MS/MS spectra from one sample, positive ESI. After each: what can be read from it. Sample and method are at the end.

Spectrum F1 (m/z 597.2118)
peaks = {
    85.029: 3,
    137.047: 4,
    152.071: 2,
    153.055: (7, "C8H9O3+"),
    164.034: 2,
    165.042: 1,
    166.050: (6, "C8H8NO3+"),
    168.066: 2,
    181.037: (16, "C8H7NO4+•"),
    194.046: 2,
    196.060: (100, "C9H10NO4+"),
    224.056: (31, "C10H10NO5+"),
    225.063: 8,
    238.071: 3,
    256.082: (14, "C11H14NO6+"),
    447.345: 2
}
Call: Ion C23H37N2O16+, likely [M+NH4]+ of C23H33NO16; structure open. Retention time: 2.1 min.

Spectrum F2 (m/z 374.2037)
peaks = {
    83.060: (22, "C4H7N2+"),
    84.045: (67, "C4H6NO+"),
    86.097: (100, "C5H12N+"),
    87.055: (58, "C3H7N2O+"),
    101.071: (20, "C4H9N2O+"),
    115.050: (25, "C4H7N2O2+"),
    130.050: (19, "C5H8NO3+"),
    132.077: (92, "C4H10N3O2+"),
    132.102: (33, "C6H14NO2+"),
    147.077: (27, "C5H11N2O3+"),
    181.061: (30, "C8H9N2O3+"),
    197.104: (21, "C8H13N4O2+"),
    198.088: (18, "C8H12N3O3+"),
    209.056: 41,
    225.098: (21, "C9H13N4O3+"),
    226.082: (80, "C9H12N3O4+"),
    243.109: (63, "C9H15N4O4+"),
    294.144: (57, "C14H20N3O4+"),
    298.139: (20, "C13H20N3O5+"),
    339.166: (26, "C15H23N4O5+"),
    340.151: 23,
    356.193: (48, "C15H26N5O5+")
}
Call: Ion C15H28N5O6+, likely [M+H]+ of C15H27N5O6; structure open. Class: Polypeptides. Retention time: 0.6 min.

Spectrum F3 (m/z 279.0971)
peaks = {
    87.044: (74, "C4H7O2+"),
    95.049: 1,
    96.044: 2,
    110.060: (3, "C6H8NO+"),
    122.060: 1,
    138.055: (8, "C7H8NO2+"),
    149.071: (3, "C8H9N2O+"),
    150.055: (7, "C8H8NO2+"),
    165.066: 3,
    166.050: (40, "C8H8NO3+"),
    193.061: (51, "C9H9N2O3+"),
    235.108: 2,
    279.097: (100, "C13H15N2O5+ (precursor)")
}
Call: Ion C13H15N2O5+; neutral C13H14N2O5, RDBE 8; structure open. Retention time: 1.6 min.

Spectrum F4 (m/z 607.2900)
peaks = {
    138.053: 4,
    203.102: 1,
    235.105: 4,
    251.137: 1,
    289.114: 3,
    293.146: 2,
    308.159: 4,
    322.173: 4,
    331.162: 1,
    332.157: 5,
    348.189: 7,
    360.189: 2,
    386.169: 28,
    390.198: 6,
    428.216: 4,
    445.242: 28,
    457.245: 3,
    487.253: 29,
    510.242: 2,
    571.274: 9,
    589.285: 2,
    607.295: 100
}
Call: Unknown. Retention time: 1.6 min.

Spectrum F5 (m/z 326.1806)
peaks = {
    81.034: 4,
    83.086: (12, "C6H11+"),
    85.029: (100, "C4H5O2+"),
    86.096: 2,
    87.044: 2,
    91.039: (8, "C3H7O3+"),
    97.028: (26, "C5H5O2+"),
    99.044: (5, "C5H7O2+"),
    101.096: (14, "C6H13O+"),
    109.028: (8, "C6H5O2+"),
    115.039: 1,
    127.039: (37, "C6H7O3+"),
    145.050: (52, "C6H9O4+"),
    147.102: 3,
    163.060: (7, "C6H11O5+"),
    164.042: 1,
    213.122: 1
}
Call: Ion C13H28NO8+, likely [M+NH4]+ of C13H24O8; structure open. Class: Fatty Acyls. Retention time: 2.2 min.

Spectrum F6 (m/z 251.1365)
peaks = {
    84.045: 1,
    93.025: 1,
    117.091: (2, "C6H13O2+"),
    130.150: 1,
    138.053: (37, "C5H9NNaO2+"),
    144.063: 1,
    152.817: 1,
    154.084: (33, "C6H13NNaO2+"),
    251.137: (100, "C11H20N2NaO3+ (precursor)")
}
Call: Ion C11H20N2NaO3+, likely [M+Na]+ of C11H20N2O3; structure open. Class: Carboxylic acids and derivatives. Retention time: 1.0 min.
Possible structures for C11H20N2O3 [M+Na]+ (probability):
Leucylproline, CC(C)CC(N)C(=O)N1CCCC1C(=O)O 0.14
H-Ile-Pro-OH, CCC(C)C(N)C(=O)N1CCCC1C(=O)O 0.08
Pro-ile, CCC(C)C(NC(=O)C1CCCN1)C(=O)O 0.06
none of these 0.72

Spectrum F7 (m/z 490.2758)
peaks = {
    86.097: (16, "C5H12N+"),
    116.071: (34, "C5H10NO2+"),
    150.091: (16, "C9H12NO+"),
    164.107: (17, "C10H14NO+"),
    194.118: (15, "C11H16NO2+"),
    196.133: (14, "C11H18NO2+"),
    198.112: (60, "C10H16NO3+"),
    212.128: (20, "C11H18NO3+"),
    216.123: (30, "C10H18NO4+"),
    230.139: (100, "C11H20NO4+"),
    248.149: (28, "C11H22NO5+"),
    263.175: (91, "C15H23N2O2+"),
    265.191: (16, "C15H25N2O2+"),
    291.170: 95,
    293.185: (23, "C16H25N2O3+"),
    311.196: (80, "C16H27N2O4+"),
    321.181: 36,
    329.207: (23, "C16H29N2O5+"),
    339.192: (36, "C17H27N2O5+"),
    357.202: (17, "C17H29N2O6+"),
    406.234: (66, "C21H32N3O5+"),
    436.244: (15, "C22H34N3O6+")
}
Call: Ion C22H40N3O9+, likely [M+H]+ of C22H39N3O9; structure open. Class: Carboxylic acids and derivatives. Retention time: 1.6 min.

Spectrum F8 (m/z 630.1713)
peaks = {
    76.022: (43, "C2H6NS+"),
    84.044: (16, "C4H6NO+"),
    85.029: 2,
    102.055: 2,
    116.017: (8, "C4H6NOS+"),
    130.050: (11, "C5H8NO3+"),
    142.033: 2,
    144.012: (11, "C5H6NO2S+"),
    162.022: (58, "C5H8NO3S+"),
    166.050: (19, "C8H8NO3+"),
    170.027: 2,
    179.049: 100,
    187.054: 1,
    193.061: 2,
    215.048: 2,
    233.059: 26,
    245.060: 5,
    291.063: 6,
    307.164: (6, "C16H23N2O4+"),
    308.091: 80,
    308.166: 2,
    323.087: 32
}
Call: Composition C24H32N5O13S+; not identified further. Class: Carboxylic acids and derivatives. Retention time: 0.7 min.

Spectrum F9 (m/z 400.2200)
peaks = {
    86.097: (39, "C5H12N+"),
    87.055: (86, "C3H7N2O+"),
    110.071: (7, "C5H8N3+"),
    116.071: (36, "C5H10NO2+"),
    143.118: (100, "C7H15N2O+"),
    171.077: (16, "C7H11N2O3+"),
    171.113: (51, "C8H15N2O2+"),
    187.108: (14, "C8H15N2O3+"),
    188.111: 9,
    195.076: (37, "C9H11N2O3+"),
    196.061: (44, "C9H10NO4+"),
    212.104: (17, "C9H14N3O3+"),
    213.087: (29, "C9H13N2O4+"),
    230.114: (29, "C9H16N3O4+"),
    235.117: 3,
    240.134: 3,
    257.160: (7, "C11H21N4O3+"),
    285.155: (20, "C12H21N4O4+"),
    286.138: (8, "C12H20N3O5+"),
    342.135: 8,
    354.133: 2,
    383.191: 3
}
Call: Ion C17H30N5O6+, likely [M+H]+ of C17H29N5O6; structure open. Retention time: 1.2 min.
Possible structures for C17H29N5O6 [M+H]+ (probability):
CC(C)CC(NC(=O)CN)C(=O)NC(CC(N)=O)C(=O)N1CCCC1C(=O)O (in silico) 0.13
CCC(C)C(NC(=O)CN)C(=O)NC(CC(N)=O)C(=O)N1CCCC1C(=O)O (in silico) 0.03
none of these 0.84

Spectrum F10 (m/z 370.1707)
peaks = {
    85.028: 3,
    85.065: (34, "C5H9O+"),
    86.097: 1,
    95.013: 1,
    103.075: 4,
    110.071: 1,
    113.023: 2,
    131.034: 1,
    141.018: (11, "C6H5O4+"),
    159.029: 2,
    159.102: (100, "C8H15O3+"),
    177.112: (39, "C8H17O4+"),
    317.123: 1,
    335.133: 1,
    352.085: 2
}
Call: Ion C14H28NO10+, likely [M+NH4]+ of C14H24O10; structure open. Retention time: 1.9 min.

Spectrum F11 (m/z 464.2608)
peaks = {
    86.097: (29, "C5H12N+"),
    164.107: (48, "C10H14NO+"),
    194.118: (26, "C11H16NO2+"),
    196.133: (15, "C11H18NO2+"),
    199.180: (10, "C11H23N2O+"),
    212.128: (38, "C11H18NO3+"),
    227.176: (7, "C12H23N2O2+"),
    230.139: (57, "C11H20NO4+"),
    263.176: 11,
    267.134: 14,
    277.191: 80,
    279.206: (7, "C16H27N2O2+"),
    289.191: (8, "C17H25N2O2+"),
    305.185: (26, "C17H25N2O3+"),
    307.201: (19, "C17H27N2O3+"),
    317.186: (8, "C18H25N2O3+"),
    325.212: (21, "C17H29N2O4+"),
    335.197: (9, "C18H27N2O4+"),
    343.222: (7, "C17H31N2O5+"),
    380.218: (100, "C19H30N3O5+"),
    392.218: (18, "C20H30N3O5+"),
    410.229: (35, "C20H32N3O6+")
}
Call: Ion C20H38N3O9+, likely [M+H]+ of C20H37N3O9; structure open. Class: Carboxylic acids and derivatives. Retention time: 1.0 min.
Possible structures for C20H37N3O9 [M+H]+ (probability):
CC(C)CC(NCC(=O)C(O)C(O)C(O)CO)C(=O)NC(CC(C)C)C(=O)NCC(=O)O (in silico) 0.11
none of these 0.89

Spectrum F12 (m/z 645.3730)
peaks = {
    98.060: (26, "C5H8NO+"),
    110.071: (23, "C5H8N3+"),
    126.055: (28, "C6H8NO2+"),
    156.077: (75, "C6H10N3O2+"),
    167.117: (6, "C9H15N2O+"),
    169.134: (44, "C9H17N2O+"),
    195.113: (24, "C10H15N2O2+"),
    197.129: (34, "C10H17N2O2+"),
    215.139: (12, "C10H19N2O3+"),
    255.146: (10, "C11H19N4O3+"),
    265.130: 3,
    281.150: 9,
    294.181: (27, "C15H24N3O3+"),
    312.191: (34, "C15H26N3O4+"),
    352.199: (20, "C16H26N5O4+"),
    391.235: 10,
    409.243: 3,
    449.251: (100, "C21H33N6O5+"),
    490.302: (13, "C25H40N5O5+"),
    546.303: (38, "C26H40N7O6+"),
    627.359: (6, "C31H47N8O6+"),
    645.373: (87, "C31H49N8O7+ (precursor)")
}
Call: Ion C31H49N8O7+, likely [M+H]+ of C31H48N8O7; structure open. Class: Polypeptides. Retention time: 0.7 min.
Possible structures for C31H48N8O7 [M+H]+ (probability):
CC(C)C(N)C(=O)N1CCCC1C(=O)N1CCCC1C(=O)N1CCCC1C(=O)NC(C(=O)NC(Cc1cnc[nH]1)C(=O)O)C(C)C (in silico) 0.16
none of these 0.84

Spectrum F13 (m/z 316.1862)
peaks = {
    84.081: 3,
    85.065: 3,
    86.096: (29, "C5H12N+"),
    87.055: (6, "C3H7N2O+"),
    99.044: 3,
    102.091: (4, "C5H12NO+"),
    115.039: (4, "C5H7O3+"),
    116.071: (100, "C5H10NO2+"),
    123.116: 4,
    128.107: 3,
    132.102: (5, "C6H14NO2+"),
    144.066: 2,
    157.097: (48, "C7H13N2O2+"),
    159.065: (19, "C7H11O4+"),
    173.128: (66, "C8H17N2O2+"),
    176.092: (19, "C7H14NO4+"),
    184.170: 2,
    185.092: (30, "C8H13N2O3+"),
    201.123: (10, "C9H17N2O3+"),
    216.123: (72, "C10H18NO4+"),
    229.155: (52, "C11H21N2O3+"),
    298.176: 2
}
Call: Ion C14H26N3O5+, likely [M+H]+ of C14H25N3O5; structure open. Class: Carboxylic acids and derivatives. Retention time: 1.4 min.
Possible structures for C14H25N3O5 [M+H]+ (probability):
Ser-Leu-Pro, CC(C)CC(NC(=O)C(N)CO)C(=O)N1CCCC1C(=O)O 0.25
Ser-Ile-Pro, CCC(C)C(NC(=O)C(N)CO)C(=O)N1CCCC1C(=O)O 0.13
none of these 0.62

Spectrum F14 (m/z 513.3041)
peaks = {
    83.061: (16, "C4H7N2+"),
    86.097: (100, "C5H12N+"),
    140.068: 5,
    175.108: (24, "C7H15N2O3+"),
    180.113: (29, "C9H14N3O+"),
    181.097: (21, "C9H13N2O2+"),
    183.149: (9, "C10H19N2O+"),
    185.165: (25, "C10H21N2O+"),
    208.108: (93, "C10H14N3O2+"),
    209.092: (23, "C10H13N2O3+"),
    213.160: (13, "C11H21N2O2+"),
    276.171: (7, "C15H22N3O2+"),
    288.192: (6, "C13H26N3O4+"),
    294.181: (18, "C15H24N3O3+"),
    321.193: (9, "C16H25N4O3+"),
    322.175: (11, "C16H24N3O4+"),
    339.202: (9, "C16H27N4O4+"),
    393.250: (21, "C20H33N4O4+"),
    420.260: (5, "C21H34N5O4+"),
    421.243: (10, "C21H33N4O5+"),
    495.293: (62, "C23H39N6O6+"),
    513.303: (9, "C23H41N6O7+ (precursor)")
}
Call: Ion C23H41N6O7+, likely [M+H]+ of C23H40N6O7; structure open. Class: Polypeptides. Retention time: 1.7 min.
Possible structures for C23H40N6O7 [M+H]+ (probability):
CC(C)CC(NC(=O)C1CCCN1C(=O)C(N)CCC(N)=O)C(=O)NC(C(=O)NCC(=O)O)C(C)C (in silico) 0.10
none of these 0.90

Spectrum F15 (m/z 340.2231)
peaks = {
    86.096: (23, "C5H12N+"),
    98.060: (9, "C5H8NO+"),
    126.055: (6, "C6H8NO2+"),
    130.086: (65, "C6H12NO2+"),
    167.155: 1,
    183.149: (57, "C10H19N2O+"),
    211.144: (52, "C11H19N2O2+"),
    227.139: (100, "C11H19N2O3+"),
    340.223: (11, "C17H30N3O4+ (precursor)")
}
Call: Ion C17H30N3O4+, likely [M+H]+ of C17H29N3O4; structure open. Retention time: 2.0 min.
Possible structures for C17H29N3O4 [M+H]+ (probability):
COC(=O)C1CCCN1C(=O)C1CCCN1C(=O)C(N)CC(C)C (in silico) 0.11
none of these 0.89

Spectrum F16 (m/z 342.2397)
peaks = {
    84.044: (12, "C4H6NO+"),
    85.029: 2,
    86.096: (49, "C5H12N+"),
    98.060: 2,
    101.071: 3,
    116.071: (27, "C5H10NO2+"),
    126.055: 2,
    130.050: (5, "C5H8NO3+"),
    130.086: (10, "C6H12NO2+"),
    136.039: 2,
    147.077: 2,
    169.134: (4, "C9H17N2O+"),
    183.149: (22, "C10H19N2O+"),
    185.165: 3,
    197.129: 4,
    198.154: 2,
    199.180: (13, "C11H23N2O+"),
    211.144: (19, "C11H19N2O2+"),
    227.176: (4, "C12H23N2O2+"),
    229.155: (100, "C11H21N2O3+"),
    310.212: 4,
    342.239: (15, "C17H32N3O4+ (precursor)")
}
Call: Ion C17H32N3O4+, likely [M+H]+ of C17H31N3O4; structure open. Class: Carboxylic acids and derivatives. Retention time: 2.2 min.

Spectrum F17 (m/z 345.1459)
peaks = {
    84.044: 6,
    86.096: 12,
    91.054: (6, "C7H7+"),
    116.071: 2,
    119.049: (7, "C8H7O+"),
    136.076: (100, "C8H10NO+"),
    144.066: 32,
    157.134: 11,
    161.092: 34,
    162.055: (2, "C9H8NO2+"),
    165.054: (3, "C9H9O3+"),
    182.081: (6, "C9H12NO3+"),
    222.076: (1, "C11H12NO4+"),
    259.119: 2,
    302.125: 2
}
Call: Level 3: C18H20N2O5 | [M+H]+ | Tyr-Tyr or isomer | NC(Cc1ccc(O)cc1)C(=O)NC(Cc1ccc(O)cc1)C(=O)O. Compound class: Organic acids and derivatives / Carboxylic acids and derivatives. Retention time: 1.1 min.

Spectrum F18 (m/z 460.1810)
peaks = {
    86.097: 1,
    97.028: 1,
    103.054: 3,
    120.081: (100, "C8H10N+"),
    131.049: 3,
    132.081: 1,
    147.077: 3,
    149.060: 3,
    166.086: (85, "C9H12NO2+"),
    178.086: 2,
    244.098: 2,
    246.112: 1,
    264.123: (4, "C14H18NO4+"),
    292.117: (13, "C15H18NO5+"),
    310.128: (20, "C15H20NO6+"),
    442.172: 2
}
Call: Composition C20H30NO11+; not identified further. Class: Carboxylic acids and derivatives. Retention time: 0.5 min.

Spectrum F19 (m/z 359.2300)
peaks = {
    84.045: (18, "C4H6NO+"),
    86.096: (37, "C5H12N+"),
    101.071: 3,
    116.071: (4, "C5H10NO2+"),
    133.061: (8, "C4H9N2O3+"),
    140.071: (23, "C7H10NO2+"),
    143.118: 4,
    144.066: (81, "C6H10NO3+"),
    161.092: (100, "C6H13N2O3+"),
    171.149: (29, "C9H19N2O+"),
    177.088: 2,
    189.123: 3,
    197.092: 3,
    199.145: (7, "C10H19N2O2+"),
    199.180: (19, "C11H23N2O+"),
    227.176: (6, "C12H23N2O2+"),
    239.102: 9,
    260.160: (10, "C11H22N3O4+"),
    273.094: 2,
    275.103: 3,
    315.104: 11,
    323.130: 3
}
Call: Ion C16H31N4O5+, likely [M+H]+ of C16H30N4O5; structure open. Retention time: 0.8 min.

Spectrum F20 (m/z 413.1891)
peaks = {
    116.071: (3, "C5H10NO2+"),
    138.053: (14, "C5H9NNaO2+"),
    143.031: (4, "C4H8NaO4+"),
    154.084: (4, "C6H13NNaO2+"),
    173.129: (2, "C8H17N2O2+"),
    180.099: (2, "C8H15NNaO2+"),
    192.063: (5, "C8H11NNaO3+"),
    196.094: (12, "C8H15NNaO3+"),
    201.061: (4, "C5H13O8+"),
    213.124: (14, "C10H17N2O3+"),
    230.139: (2, "C11H20NO4+"),
    234.110: (4, "C11H17NNaO3+"),
    236.126: (3, "C11H19NNaO3+"),
    251.137: (25, "C11H20N2NaO3+"),
    270.131: (11, "C11H21NNaO5+"),
    293.147: (18, "C13H22N2NaO4+"),
    298.126: (2, "C12H21NNaO6+"),
    305.148: (2, "C14H22N2NaO4+"),
    316.136: (13, "C12H23NNaO7+"),
    377.169: 17,
    395.178: (2, "C17H28N2NaO7+"),
    413.189: (100, "C17H30N2NaO8+ (precursor)")
}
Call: Ion C17H30N2NaO8+, likely [M+Na]+ of C17H30N2O8; structure open. Class: Carboxylic acids and derivatives. Retention time: 1.1 min.

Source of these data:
Source: Zea mays, Bacillus subtilis
MS platform: Q-Exactive
Preparation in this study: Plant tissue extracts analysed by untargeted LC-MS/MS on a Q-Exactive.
Material: seed
Time: time point T1
Dataset: Corn Time Laps II
